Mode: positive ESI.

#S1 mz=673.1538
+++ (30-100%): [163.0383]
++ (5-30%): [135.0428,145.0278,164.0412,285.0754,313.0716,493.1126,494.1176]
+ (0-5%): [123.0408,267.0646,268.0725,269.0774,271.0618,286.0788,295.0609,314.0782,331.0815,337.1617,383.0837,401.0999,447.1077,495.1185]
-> C35H29O14+; most likely C35H28O14 as [M+H]+. No structure assigned. Estimated probability 0.92. It comes off at 5.2 min.
Ranked candidates for C35H28O14 [M+H]+: 0.11 O=C(C=Cc1ccc(O)c(O)c1)OC(Cc1ccc(O)c2c1C(C(=O)OC=Cc1ccc(O)c(O)c1)C(c1ccc(O)c(O)c1)O2)C(=O)O (in silico) | 0.89 not listed
Assigned peaks: 135.0428 = C8H7O2+ | 145.0278 = C9H5O2+ | 163.0383 = C9H7O3+ | 285.0754 = C16H13O5+ | 493.1126 = C26H21O10+ (loss of C9H8O4)

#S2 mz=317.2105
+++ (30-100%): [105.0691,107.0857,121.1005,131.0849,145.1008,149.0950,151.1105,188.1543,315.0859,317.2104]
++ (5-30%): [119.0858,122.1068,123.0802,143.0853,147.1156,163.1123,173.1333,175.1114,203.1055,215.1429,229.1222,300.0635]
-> C20H29O3+; most likely C20H28O3 as [M+H]+. No structure assigned. Estimated probability 0.82. It comes off at 5.6 min.
Ranked candidates for C20H28O3 [M+H]+: 0.40 C=CC1(C)CC2CCC3C(C)(C(=O)O)CCCC3(C)C2=CC1=O | 0.25 Cinerin i, CC=CCC1=C(C)C(OC(=O)C2C(C=C(C)C)C2(C)C)CC1=O | 0.06 C=C1C(=O)C23CCC4C(C)(C(=O)O)CCCC4(C)C2CCC1C3 | 0.29 not listed
Assigned peaks: 105.0691 = C8H9+ | 107.0857 = C8H11+ | 119.0858 = C9H11+ (loss of C11H18O3) | 121.1005 = C9H13+ (loss of C11H16O3) | 123.0802 = C8H11O+ (loss of C12H18O2) | 131.0849 = C10H11+ (loss of C10H18O3) | 143.0853 = C11H11+ (loss of C9H18O3) | 145.1008 = C11H13+ (loss of C9H16O3) | 147.1156 = C11H15+ (loss of C9H14O3) | 149.0950 = C10H13O+ (loss of C10H16O2) | 151.1105 = C10H15O+ (loss of C10H14O2) | 175.1114 = C12H15O+ (loss of C8H14O2) | 188.1543 = C14H20+• | 203.1055 = C13H15O2+ (loss of C7H14O) | 215.1429 = C15H19O+ (loss of C5H10O2) | 229.1222 = C15H17O2+ (loss of C5H12O) | 317.2104 = C20H29O3+ precursor

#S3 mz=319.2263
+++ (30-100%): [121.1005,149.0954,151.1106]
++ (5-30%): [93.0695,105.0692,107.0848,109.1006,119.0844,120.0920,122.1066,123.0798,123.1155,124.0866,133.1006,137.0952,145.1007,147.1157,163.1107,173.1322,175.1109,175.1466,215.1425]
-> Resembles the [M+H]+ spectrum of 7-ethenyl-1,4a,7-trimethyl-6-oxo-2,3,4,8,8a,9,10,10a-octahydrophenanthrene-1-carboxylic acid (C=CC1(C)CC2CCC3C(C)(C(=O)O)CCCC3(C)C2=CC1=O, m/z 317.2111); the precursor differs by +H2. Likely C20H30O3, observed as [M+H]+. Treat the relationship as a lead only. It comes off at 5.5 min.
Assigned peaks: 93.0695 = C7H9+ | 105.0692 = C8H9+ | 107.0848 = C8H11+ | 109.1006 = C8H13+ | 119.0844 = C9H11+ | 121.1005 = C9H13+ (loss of C11H18O3) | 123.0798 = C8H11O+ (loss of C12H20O2) | 123.1155 = C9H15+ (loss of C11H16O3) | 133.1006 = C10H13+ (loss of C10H18O3) | 137.0952 = C9H13O+ (loss of C11H18O2) | 145.1007 = C11H13+ (loss of C9H18O3) | 147.1157 = C11H15+ (loss of C9H16O3) | 149.0954 = C10H13O+ (loss of C10H18O2) | 151.1106 = C10H15O+ (loss of C10H16O2) | 163.1107 = C11H15O+ (loss of C9H16O2) | 173.1322 = C13H17+ (loss of C7H14O3) | 175.1109 = C12H15O+ (loss of C8H16O2) | 175.1466 = C13H19+ (loss of C7H12O3) | 215.1425 = C15H19O+ (loss of C5H12O2)

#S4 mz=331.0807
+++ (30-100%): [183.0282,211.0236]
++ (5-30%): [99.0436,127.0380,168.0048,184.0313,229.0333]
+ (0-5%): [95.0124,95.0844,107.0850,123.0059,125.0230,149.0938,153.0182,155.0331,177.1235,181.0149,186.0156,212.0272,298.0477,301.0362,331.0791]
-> Ion formula C17H15O7+; adduct and structure open. Estimated probability 0.98. It comes off at 5.4 min.
Assigned peaks: 99.0436 = C5H7O2+ | 127.0380 = C6H7O3+ | 183.0282 = C8H7O5+ (loss of C9H8O2) | 211.0236 = C9H7O6+ (loss of C8H8O) | 229.0333 = C9H9O7+ (loss of C8H6) | 331.0791 = C17H15O7+ precursor

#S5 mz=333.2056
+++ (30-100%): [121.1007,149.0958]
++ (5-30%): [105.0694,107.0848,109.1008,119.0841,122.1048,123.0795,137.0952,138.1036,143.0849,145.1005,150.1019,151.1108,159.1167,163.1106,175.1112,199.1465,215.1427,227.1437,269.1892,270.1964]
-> Ion formula C20H29O4+; adduct and structure open. Estimated probability 1.00. It comes off at 5.6 min.
Assigned peaks: 105.0694 = C8H9+ | 107.0848 = C8H11+ | 109.1008 = C8H13+ | 119.0841 = C9H11+ | 121.1007 = C9H13+ | 123.0795 = C8H11O+ | 137.0952 = C9H13O+ (loss of C11H16O3) | 143.0849 = C11H11+ (loss of C9H18O4) | 145.1005 = C11H13+ (loss of C9H16O4) | 149.0958 = C10H13O+ (loss of C10H16O3) | 151.1108 = C10H15O+ (loss of C10H14O3) | 159.1167 = C12H15+ (loss of C8H14O4) | 163.1106 = C11H15O+ (loss of C9H14O3) | 175.1112 = C12H15O+ (loss of C8H14O3) | 199.1465 = C15H19+ (loss of C5H10O4) | 215.1427 = C15H19O+ (loss of C5H10O3) | 269.1892 = C19H25O+ (loss of CH2O2 + H2O) | 270.1964 = C19H26O+•

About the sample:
Source given for the study: Homo sapiens
Acquired on: maXis
Preparation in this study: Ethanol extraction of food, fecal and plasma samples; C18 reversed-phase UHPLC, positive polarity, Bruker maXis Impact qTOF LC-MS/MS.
Run details: extract: ethanol; material: oregano; method: C18 RP-UHPLC, positive polarity, Bruker maXis Impact
Study: CIAO C18-LC-MS/MS Positive Polarity
Accession: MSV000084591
